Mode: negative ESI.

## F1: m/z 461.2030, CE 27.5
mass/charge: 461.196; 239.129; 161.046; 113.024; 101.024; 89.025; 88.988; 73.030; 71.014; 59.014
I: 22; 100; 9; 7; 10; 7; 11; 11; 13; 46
Ion formula C21H33O11-; adduct and structure open. (p = 0.98).
Annotated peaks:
239.129: C13H19O4-
161.046: C6H9O5-
113.024: C5H5O3-
101.024: C4H5O3-
89.025: C3H5O3-
88.988: C2HO4-
73.030: C3H5O2-
71.014: C3H3O2-
59.014: C2H3O2-

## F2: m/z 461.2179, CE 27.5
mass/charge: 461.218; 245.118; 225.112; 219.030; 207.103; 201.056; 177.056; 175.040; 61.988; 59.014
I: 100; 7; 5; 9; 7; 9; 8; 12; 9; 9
Ion formula C25H33O8-; adduct and structure open. (p = 0.97).
Annotated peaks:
461.218: C25H33O8- precursor
245.118: C15H17O3-
225.112: C12H17O4-
219.030: C11H7O5-
207.103: C12H15O3-
201.056: C12H9O3-
177.056: C10H9O3-
175.040: C10H7O3-
59.014: C2H3O2-

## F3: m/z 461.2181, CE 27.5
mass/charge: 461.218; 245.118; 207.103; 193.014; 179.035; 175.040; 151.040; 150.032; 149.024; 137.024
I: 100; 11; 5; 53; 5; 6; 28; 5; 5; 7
C25H33O8-; most likely C25H34O8 as [M-H]-. No structure assigned. (p = 0.96).
Annotated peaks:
461.218: C25H33O8- precursor
245.118: C15H17O3-
207.103: C12H15O3-
193.014: C9H5O5-
179.035: C9H7O4-
175.040: C10H7O3-
151.040: C8H7O3-
150.032: C8H6O3-•
149.024: C8H5O3-
137.024: C7H5O3-

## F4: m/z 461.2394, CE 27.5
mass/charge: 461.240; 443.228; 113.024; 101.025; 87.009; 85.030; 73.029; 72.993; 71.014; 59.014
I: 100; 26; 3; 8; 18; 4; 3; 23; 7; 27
C22H37O10-; most likely C22H38O10 as [M-H]-. No structure assigned. (p = 0.84).
Annotated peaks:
461.240: C22H37O10- precursor
443.228: C22H35O9- (H2O lost)
113.024: C5H5O3-
101.025: C4H5O3-
87.009: C3H3O3-
85.030: C4H5O2-
73.029: C3H5O2-
72.993: C2HO3-
71.014: C3H3O2-
59.014: C2H3O2-

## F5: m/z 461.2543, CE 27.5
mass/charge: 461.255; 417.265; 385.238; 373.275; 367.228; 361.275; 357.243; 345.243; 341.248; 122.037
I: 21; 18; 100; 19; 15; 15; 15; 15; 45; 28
C26H37O7-; most likely C26H38O7 as [M-H]-. No structure assigned. (p = 0.99).
Annotated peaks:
461.255: C26H37O7- precursor
417.265: C25H37O5- (CO2 lost)
385.238: C24H33O4- (C2H4O3 lost)
373.275: C24H37O3- (C2O4 lost)
367.228: C24H31O3- (C2H6O4 lost)
361.275: C23H37O3- (C3O4 lost)
357.243: C23H33O3-
345.243: C22H33O3-
341.248: C23H33O2-
122.037: C7H6O2-•

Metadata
Source given for the study: Ardisia japonica
Acquired on: Q Exactive
Project: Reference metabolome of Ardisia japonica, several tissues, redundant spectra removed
